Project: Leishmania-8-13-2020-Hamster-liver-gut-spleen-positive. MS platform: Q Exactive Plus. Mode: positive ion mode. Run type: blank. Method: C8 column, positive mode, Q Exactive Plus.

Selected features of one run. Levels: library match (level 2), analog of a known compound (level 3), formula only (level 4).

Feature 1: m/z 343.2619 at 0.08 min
big peaks (> 33 %)	343.2627 [C23H35O2+ precursor]
mid-size peaks (8–33 %)	93.0703 [C7H9+],133.1016 [C10H13+],91.0546 [C7H7+],105.0339 [C7H5O+],131.0859 [C10H11+],145.1010 [C11H13+],163.0755 [C10H11O2+],105.0704 [C8H9+],81.0704 [C6H9+],67.0549 [C5H7+],107.0858 [C8H11+],311.2373 [C22H31O+],109.1016 [C8H13+],95.0860 [C7H11+],121.1013 [C9H13+],159.1172 [C12H15+],69.0704 [C5H9+],119.0857 [C9H11+],117.0699 [C9H9+],79.0548 [C6H7+],147.1171 [C11H15+]
What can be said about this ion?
Composition C23H35O2+; not identified further. Likely class: Fatty Acyls. (p = 1.00)

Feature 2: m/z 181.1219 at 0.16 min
big peaks (> 33 %)	81.0340 [C5H5O+],109.0287 [C6H5O2+],181.1213 [C11H17O2+ precursor]
mid-size peaks (8–33 %)	79.0547 [C6H7+],121.1014 [C9H13+],107.0858 [C8H11+],67.0547 [C5H7+],93.0702 [C7H9+],55.0550 [C4H7+],81.0703 [C6H9+],69.0342 [C4H5O+],95.0858 [C7H11+],83.0496 [C5H7O+],69.0704 [C5H9+],163.1118 [C11H15O+],83.0861 [C6H11+],135.1169 [C10H15+],135.0804 [C9H11O+],85.0288 [C4H5O2+],95.0496 [C6H7O+],71.0498 [C4H7O+],57.0342 [C3H5O+]
What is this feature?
Composition C11H17O2+; not identified further. (p = 0.99)

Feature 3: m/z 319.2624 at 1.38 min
big peaks (> 33 %)	319.2629 [C21H35O2+ precursor],81.0705 [C6H9+],93.0703 [C7H9+],287.2362 [C20H31O+]
mid-size peaks (8–33 %)	67.0549 [C5H7+],79.0547 [C6H7+],121.1014 [C9H13+],95.0861 [C7H11+],69.0704 [C5H9+],107.0860 [C8H11+],91.0547 [C7H7+],119.0855 [C9H11+],105.0703 [C8H9+],133.1010 [C10H13+],147.1168 [C11H15+],269.2262 [C20H29+],245.2263 [C18H29+],55.0549 [C4H7+],135.1168 [C10H15+],109.1016 [C8H13+],235.1678,161.1326 [C12H17+]
What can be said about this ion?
Ion C21H35O2+; neutral C21H34O2, RDBE 5; structure open.

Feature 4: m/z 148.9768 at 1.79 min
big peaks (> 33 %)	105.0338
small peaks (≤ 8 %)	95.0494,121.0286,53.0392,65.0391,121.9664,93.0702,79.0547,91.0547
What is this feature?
No confident match or formula.

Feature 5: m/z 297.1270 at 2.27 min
big peaks (> 33 %)	104.0531 [C4H10NS+],56.0502 [C3H6N+],120.0809 [C8H10N+]
mid-size peaks (8–33 %)	61.0113 [C2H5S+],297.1293 [C14H21N2O3S+ precursor],166.0862 [C9H12NO2+],86.0969 [C5H12N+],84.0811 [C5H10N+],70.0658 [C4H8N+],110.0715
small peaks (≤ 8 %)	69.0705,67.0548,72.0813 [C4H10N+],129.1024,249.1230 [C13H17N2O3+],95.0858 [C7H11+],81.0701,279.2313,57.0706,84.0447 [C4H6NO+],79.0547,83.0862
What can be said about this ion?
Tentative: H-Met-Phe-OH (C14H20N2O3S, [M+H]+), CSCCC(N)C(=O)NC(Cc1ccccc1)C(=O)O, or a close isomer.

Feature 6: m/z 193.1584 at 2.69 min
big peaks (> 33 %)	193.1586 [C13H21O+ precursor],175.1480 [C13H19+],95.0859 [C7H11+],81.0704 [C6H9+],93.0702 [C7H9+],133.1012 [C10H13+],119.0855 [C9H11+],67.0548 [C5H7+],109.1013 [C8H13+],107.0857 [C8H11+]
mid-size peaks (8–33 %)	91.0546 [C7H7+],147.1169 [C11H15+],105.0701 [C8H9+],149.1323 [C11H17+],79.0546 [C6H7+],135.1167 [C10H15+],83.0495 [C5H7O+],175.1119,121.1010 [C9H13+],109.0649 [C7H9O+],69.0704 [C5H9+],97.0650 [C6H9O+]
Best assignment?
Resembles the [M+H-2H2O]+ spectrum of 12-Hydroxy lauric acid (O=C(O)CCCCCCCCCCCO, m/z 181.1587); the precursor differs by +C. That gives C13H21O+.

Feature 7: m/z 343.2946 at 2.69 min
big peaks (> 33 %)	240.2318 [C15H30NO+]
mid-size peaks (8–33 %)	86.0968 [C5H12N+],72.0815 [C4H10N+],57.0705 [C4H9+],110.0715,105.0336 [C7H5O+],184.0731,264.2685 [C18H34N+],163.0756 [C10H11O2+]
small peaks (≤ 8 %)	120.0659 [C4H10NO3+],85.1014 [C6H13+],70.0657 [C4H8N+],55.0549 [C4H7+],124.9999,67.0548 [C5H7+],95.0857 [C7H11+],240.2566,74.0607 [C3H8NO+],241.0726,71.0860 [C5H11+],81.0703 [C6H9+],190.1856
What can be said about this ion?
Composition C19H39N2O3+; not identified further. (p = 1.00)

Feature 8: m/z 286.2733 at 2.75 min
big peaks (> 33 %)	268.2630 [C17H34NO+],286.2737 [C17H36NO2+ precursor]
mid-size peaks (8–33 %)	100.0760 [C5H10NO+],86.0605 [C4H8NO+]
small peaks (≤ 8 %)	57.0699 [C4H9+],58.0652 [C3H8N+],71.0861 [C5H11+],70.0650
Identity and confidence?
Ion C17H36NO2+, likely [M+H]+ of C17H35NO2; structure open. (p = 0.90)

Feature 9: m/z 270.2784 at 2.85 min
big peaks (> 33 %)	270.2792 [C17H36NO+ precursor]
mid-size peaks (8–33 %)	158.1901 [C10H24N+],57.0705 [C4H9+],70.0657 [C4H8N+],95.0861 [C7H11+],81.0705 [C6H9+],252.2041,225.1582,172.9524,193.1937,127.9947
small peaks (≤ 8 %)	97.0653 [C6H9O+],96.0438,70.0693,71.0865 [C5H11+]
What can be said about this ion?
Composition C17H36NO+; not identified further. (p = 0.95)

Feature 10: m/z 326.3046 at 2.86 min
big peaks (> 33 %)	326.3045 [C20H40NO2+ precursor]
mid-size peaks (8–33 %)	81.0703 [C6H9+],86.0969 [C5H12N+],95.0860 [C7H11+],308.2948 [C20H38NO+],67.0547 [C5H7+],79.0549 [C6H7+],69.0703 [C5H9+],121.1009 [C9H13+],93.0703 [C7H9+],110.0714,107.0856 [C8H11+],84.0812 [C5H10N+]
small peaks (≤ 8 %)	83.0861 [C6H11+],109.1016 [C8H13+],70.0656 [C4H8N+],290.0863,283.2810,57.0707 [C4H9+],84.0450 [C4H6NO+],121.0820,252.2682 [C17H34N+]
Best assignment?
Composition C20H40NO2+; not identified further. (p = 1.00)

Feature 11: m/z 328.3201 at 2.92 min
big peaks (> 33 %)	328.3225 [C20H42NO2+ precursor],310.3098 [C20H40NO+]
mid-size peaks (8–33 %)	86.0969 [C5H12N+],81.0702 [C6H9+],71.0497 [C4H7O+],110.0717,95.0859 [C7H11+],109.1014 [C8H13+],156.0762,67.0548 [C5H7+],83.0860 [C6H11+],57.0705 [C4H9+],72.0813 [C4H10N+],97.1014 [C7H13+],98.9847,56.0501 [C3H6N+]
small peaks (≤ 8 %)	71.0860 [C5H11+],69.0703 [C5H9+],321.2373,93.9820,84.0812 [C5H10N+],272.2951 [C17H38NO+]
Annotation?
Composition C20H42NO2+; not identified further. (p = 0.99).
Possible structures for C20H41NO2 [M+H]+ (probability): 6-(13-hydroxytetradecyl)-2-methylpiperidin-3-ol, CC(O)CCCCCCCCCCCCC1CCC(O)C(C)N1, p=20%; none of these, p=80%

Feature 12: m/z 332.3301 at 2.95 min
big peaks (> 33 %)	332.3307 [C23H42N+ precursor],91.0546 [C7H7+]
mid-size peaks (8–33 %)	58.0658 [C3H8N+],240.2682 [C16H34N+]
small peaks (≤ 8 %)	86.0968
What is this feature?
Composition C23H42N+; not identified further. (p = 1.00)

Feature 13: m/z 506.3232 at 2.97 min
big peaks (> 33 %)	365.3050 [C23H41O3+],88.0397 [C3H6NO2+]
mid-size peaks (8–33 %)	95.0860 [C7H11+],86.0967 [C5H12N+],81.0704 [C6H9+],67.0548 [C5H7+],72.0450 [C3H6NO+],109.1014 [C8H13+],184.0732 [C5H15NO4P+],55.0549 [C4H7+],69.0704 [C5H9+],62.0608 [C2H8NO+],70.0657 [C4H8N+],83.0861 [C6H11+],93.0706 [C7H9+],98.9844 [H4O4P+]
small peaks (≤ 8 %)	57.0340 [C3H5O+],79.0549 [C6H7+],104.1074 [C5H14NO+],57.0705 [C4H9+],105.0704 [C8H9+],337.2719
Best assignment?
Composition C25H49NO7P+; not identified further. Likely class: Glycerophospholipids. (p = 1.00)

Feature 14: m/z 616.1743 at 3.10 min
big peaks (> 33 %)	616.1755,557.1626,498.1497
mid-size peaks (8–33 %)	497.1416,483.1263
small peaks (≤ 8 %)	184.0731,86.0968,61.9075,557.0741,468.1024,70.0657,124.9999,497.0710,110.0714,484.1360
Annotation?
No annotation.

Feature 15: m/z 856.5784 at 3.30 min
big peaks (> 33 %)	184.0732,86.0968 [C5H12N+]
mid-size peaks (8–33 %)	146.9818 [C2H5NaO4P+],856.5813 [C48H84NNaO8P+ precursor],673.5140,797.5058,125.0000,71.0734,91.0546 [C7H7+],67.0549 [C5H7+]
small peaks (≤ 8 %)	60.0814 [C3H10N+],79.0547 [C6H7+],81.0704 [C6H9+],95.0858 [C7H11+],117.0700 [C9H9+],71.0861 [C5H11+],98.9845,774.1492,771.1203,393.6610,340.9874,84.0814
Annotation?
Composition C48H84NNaO8P+; not identified further. (p = 0.92)

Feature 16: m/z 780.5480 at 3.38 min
big peaks (> 33 %)	184.0733,86.0969 [C5H12N+],146.9817 [C2H5NaO4P+],597.4847,780.5497 [C42H80NNaO8P+ precursor],721.4768 [C39H71NaO8P+]
mid-size peaks (8–33 %)	67.0548 [C5H7+],81.0704 [C6H9+],124.9999,95.0858 [C7H11+],57.0706 [C4H9+],71.0736,71.0861 [C5H11+]
small peaks (≤ 8 %)	109.1014 [C8H13+],69.0705 [C5H9+],93.0703 [C7H9+],79.0547 [C6H7+],575.5024,55.0550 [C4H7+],83.0860 [C6H11+],60.0815 [C3H10N+],85.1018 [C6H13+]
What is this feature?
Composition C42H80NNaO8P+; not identified further. (p = 0.99)

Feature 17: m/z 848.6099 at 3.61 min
big peaks (> 33 %)	184.0733 [C5H15NO4P+],86.0968 [C5H12N+]
mid-size peaks (8–33 %)	124.9998 [C2H6O4P+]
small peaks (≤ 8 %)	60.0814,71.0735,848.6061,104.1070,98.9846
Which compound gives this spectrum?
Composition C49H87NO8P+; not identified further. (p = 0.99)

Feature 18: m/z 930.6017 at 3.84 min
big peaks (> 33 %)	627.5335 [C41H71O4+]
mid-size peaks (8–33 %)	91.0548 [C7H7+],95.0860 [C7H11+],341.3049 [C21H41O3+],67.0548 [C5H7+],81.0703 [C6H9+],220.0363 [C7H11NO5P+],105.0703 [C8H9+],119.0858 [C9H11+],79.0547 [C6H7+],188.0916 [C8H14NO4+],109.1014 [C8H13+]
small peaks (≤ 8 %)	71.0861 [C5H11+],85.1015 [C6H13+],93.0701 [C7H9+],122.0608 [C7H8NO+],184.0735 [C5H15NO4P+],304.0789 [C8H19NO9P+],83.0860,95.0493,117.0698,69.0705
Best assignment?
Ion C49H89NO13P+, likely [M+H]+ of C49H88NO13P; structure open. (p = 0.97).
Possible structures for C49H88NO13P [M+H]+ (probability): CCCCCC=CCC=CCC=CCC=CCCCC(=O)OC(COC(=O)CCCCCCCCCCCCCCCCC)COP(=O)(O)OCCNCC1(O)OCC(O)C(O)C1O, p=48%; none of these, p=52%

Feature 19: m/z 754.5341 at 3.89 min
big peaks (> 33 %)	613.5184 [C40H69O4+],327.2888 [C20H39O3+],57.0706 [C4H9+],91.0546 [C7H7+]
mid-size peaks (8–33 %)	67.0549 [C5H7+],95.0859 [C7H11+],81.0704 [C6H9+],71.0861 [C5H11+],105.0702 [C8H9+],93.0703 [C7H9+],69.0705 [C5H9+],79.0547 [C6H7+],85.1017 [C6H13+],55.0550 [C4H7+],119.0857 [C9H11+],83.0860 [C6H11+],184.0734 [C5H15NO4P+],109.1015 [C8H13+],86.0968 [C5H12N+]
small peaks (≤ 8 %)	97.1014 [C7H13+],133.1013 [C10H13+],131.0856 [C10H11+]
Which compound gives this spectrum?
Composition C42H77NO8P+; not identified further. (p = 1.00)

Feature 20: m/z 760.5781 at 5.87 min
big peaks (> 33 %)	184.0733 [C5H15NO4P+],86.0969 [C5H12N+]
mid-size peaks (8–33 %)	84.0812 [C5H10N+],70.0657 [C4H8N+],110.0715,124.9999 [C2H6O4P+],72.0813 [C4H10N+],129.1023,120.0809 [C8H10N+],84.0449 [C4H6NO+],56.0502 [C3H6N+]
small peaks (≤ 8 %)	136.0759 [C8H10NO+],60.0815 [C3H10N+],55.0550 [C4H7+],83.0609,102.0553,60.0451,91.0546,104.0530,74.0606,98.9845,71.0735
Best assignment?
Composition C42H83NO8P+; not identified further. (p = 0.99)
